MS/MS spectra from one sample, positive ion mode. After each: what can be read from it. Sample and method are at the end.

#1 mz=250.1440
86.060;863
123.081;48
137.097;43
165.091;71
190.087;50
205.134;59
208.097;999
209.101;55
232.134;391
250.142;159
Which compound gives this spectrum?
The ion is C14H20NO3+. Retention time: 210 s.
Fragment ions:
m/z 250.142 C14H20NO3+ precursor
m/z 232.134 C14H18NO2+ (loss of H2O)
m/z 208.097 C11H14NO3+ (loss of C3H6)
m/z 190.087 C11H12NO2+ (loss of C3H8O)
m/z 165.091 C10H13O2+ (loss of C4H7NO)
m/z 137.097 C9H13O+ (loss of C5H7NO2)
m/z 123.081 C8H11O+ (loss of C6H9NO2)
m/z 86.060 C4H8NO+ (loss of C10H12O2)

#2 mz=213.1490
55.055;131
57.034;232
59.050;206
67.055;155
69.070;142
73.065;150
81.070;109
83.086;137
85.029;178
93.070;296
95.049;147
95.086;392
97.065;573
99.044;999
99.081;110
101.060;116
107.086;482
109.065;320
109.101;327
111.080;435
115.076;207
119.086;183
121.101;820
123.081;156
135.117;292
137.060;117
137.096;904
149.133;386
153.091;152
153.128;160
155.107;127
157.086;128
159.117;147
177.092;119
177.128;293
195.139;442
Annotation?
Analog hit: 12-Hydroxy lauric acid | O=C(O)CCCCCCCCCCCO | [M+H-H2O]+ | delta +13.9793 | +O -H2. Ion formula C12H21O3+. The scaffold is a hypothesis. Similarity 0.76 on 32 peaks. Retention time: 216 s.
Fragment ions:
m/z 195.139 C12H19O2+ (loss of H2O)
m/z 177.128 C12H17O+ (loss of 2 H2O)
m/z 157.086 C8H13O3+ (loss of C4H8)
m/z 155.107 C9H15O2+ (loss of C3H6O)
m/z 153.128 C10H17O+ (loss of C2H4O2)
m/z 153.091 C9H13O2+ (loss of C3H8O)
m/z 137.096 C9H13O+ (loss of C3H8O2)
m/z 135.117 C10H15+ (loss of C2H6O3)
m/z 123.081 C8H11O+ (loss of C4H10O2)
m/z 121.101 C9H13+ (loss of C3H8O3)
m/z 115.076 C6H11O2+ (loss of C6H10O)
m/z 111.080 C7H11O+ (loss of C5H10O2)
m/z 109.101 C8H13+ (loss of C4H8O3)
m/z 109.065 C7H9O+ (loss of C5H12O2)
m/z 107.086 C8H11+ (loss of C4H10O3)
m/z 101.060 C5H9O2+ (loss of C7H12O)
m/z 99.081 C6H11O+ (loss of C6H10O2)
m/z 99.044 C5H7O2+ (loss of C7H14O)
m/z 97.065 C6H9O+ (loss of C6H12O2)
m/z 95.086 C7H11+ (loss of C5H10O3)
m/z 95.049 C6H7O+ (loss of C6H14O2)
m/z 93.070 C7H9+ (loss of C5H12O3)
m/z 85.029 C4H5O2+ (loss of C8H16O)
m/z 83.086 C6H11+ (loss of C6H10O3)
m/z 81.070 C6H9+ (loss of C6H12O3)
m/z 73.065 C4H9O+ (loss of C8H12O2)
m/z 69.070 C5H9+ (loss of C7H12O3)
m/z 67.055 C5H7+ (loss of C7H14O3)
m/z 59.050 C3H7O+ (loss of C9H14O2)
m/z 57.034 C3H5O+ (loss of C9H16O2)
m/z 55.055 C4H7+ (loss of C8H14O3)

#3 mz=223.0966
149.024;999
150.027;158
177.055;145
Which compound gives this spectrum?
[M+H]+ of C12H14O4: Diethyl phthalate, CCOC(=O)c1ccccc1C(=O)OCC. Likely class: Benzene and substituted derivatives. Retention time: 277 s.
Candidates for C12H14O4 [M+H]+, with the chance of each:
Diethyl phthalate, CCOC(=O)c1ccccc1C(=O)OCC: 0.91
not listed: 0.09
Fragment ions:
m/z 177.055 C10H9O3+ (loss of C2H6O)
m/z 149.024 C8H5O3+ (loss of C4H10O)

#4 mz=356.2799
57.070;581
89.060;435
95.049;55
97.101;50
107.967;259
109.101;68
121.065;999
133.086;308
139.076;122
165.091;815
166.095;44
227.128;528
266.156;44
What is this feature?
The ion is C20H38NO4+. Likely class: Benzene and substituted derivatives. Retention time: 355 s.
Fragment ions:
m/z 227.128 C12H19O4+ (loss of C8H19N)
m/z 165.091 C10H13O2+ (loss of C10H25NO2)
m/z 139.076 C8H11O2+
m/z 121.065 C8H9O+
m/z 109.101 C8H13+
m/z 97.101 C7H13+
m/z 95.049 C6H7O+
m/z 57.070 C4H9+

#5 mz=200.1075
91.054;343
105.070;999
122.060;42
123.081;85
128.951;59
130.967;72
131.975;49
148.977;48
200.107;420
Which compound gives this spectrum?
The ion is C13H14NO+. Retention time: 245 s.
Fragment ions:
m/z 200.107 C13H14NO+ precursor
m/z 123.081 C8H11O+ (loss of C5H3N)
m/z 122.060 C7H8NO+ (loss of C6H6)
m/z 105.070 C8H9+ (loss of C5H5NO)
m/z 91.054 C7H7+ (loss of C6H7NO)

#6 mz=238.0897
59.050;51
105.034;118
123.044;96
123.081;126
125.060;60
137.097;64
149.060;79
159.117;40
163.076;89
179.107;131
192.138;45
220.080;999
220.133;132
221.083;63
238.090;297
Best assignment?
The ion is C12H16NO2S+. Retention time: 219 s.
Fragment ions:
m/z 238.090 C12H16NO2S+ precursor
m/z 220.080 C12H14NOS+ (loss of H2O)
m/z 179.107 C11H15O2+ (loss of CHNS)
m/z 163.076 C10H11O2+ (loss of C2H5NS)
m/z 159.117 C12H15+ (loss of HNO2S)
m/z 149.060 C9H9O2+ (loss of C3H7NS)
m/z 137.097 C9H13O+ (loss of C3H3NOS)
m/z 125.060 C7H9O2+ (loss of C5H7NS)
m/z 123.081 C8H11O+ (loss of C4H5NOS)
m/z 123.044 C7H7O2+ (loss of C5H9NS)
m/z 105.034 C7H5O+ (loss of C5H11NOS)
m/z 59.050 C3H7O+ (loss of C9H9NOS)

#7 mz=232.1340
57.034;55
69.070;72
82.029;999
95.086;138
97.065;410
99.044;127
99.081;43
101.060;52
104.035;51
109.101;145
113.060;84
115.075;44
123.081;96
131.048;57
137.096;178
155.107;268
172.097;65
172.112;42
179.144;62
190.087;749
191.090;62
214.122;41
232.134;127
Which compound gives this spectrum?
The ion is C14H18NO2+. Retention time: 212 s.
Fragment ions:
m/z 232.134 C14H18NO2+ precursor
m/z 190.087 C11H12NO2+ (loss of C3H6)
m/z 172.112 C12H14N+ (loss of C2H4O2)
m/z 155.107 C9H15O2+ (loss of C5H3N)
m/z 137.096 C9H13O+ (loss of C5H5NO)
m/z 123.081 C8H11O+ (loss of C6H7NO)
m/z 115.075 C6H11O2+ (loss of C8H7N)
m/z 113.060 C6H9O2+ (loss of C8H9N)
m/z 109.101 C8H13+ (loss of C6H5NO2)
m/z 101.060 C5H9O2+ (loss of C9H9N)
m/z 99.081 C6H11O+ (loss of C8H7NO)
m/z 99.044 C5H7O2+ (loss of C9H11N)
m/z 97.065 C6H9O+ (loss of C8H9NO)
m/z 95.086 C7H11+ (loss of C7H7NO2)
m/z 82.029 C4H4NO+ (loss of C10H14O)
m/z 69.070 C5H9+ (loss of C9H9NO2)
m/z 57.034 C3H5O+ (loss of C11H13NO)

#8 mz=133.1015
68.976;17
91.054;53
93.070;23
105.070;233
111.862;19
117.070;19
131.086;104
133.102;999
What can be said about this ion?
The ion is C10H13+. Retention time: 208 s.
Fragment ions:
m/z 133.102 C10H13+ precursor
m/z 117.070 C9H9+ (loss of CH4)
m/z 105.070 C8H9+ (loss of C2H4)
m/z 93.070 C7H9+ (loss of C3H4)
m/z 91.054 C7H7+ (loss of C3H6)

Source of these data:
Source: Homo sapiens
Acquired on: Q Exactive
This injection: material: tooth crown (enamel and dentin); method: C18 LC-MS/MS positive mode DDA, Q Exactive; treatment: hydrogen peroxide bleaching
Project: phase 3 300 human teeth samples
MassIVE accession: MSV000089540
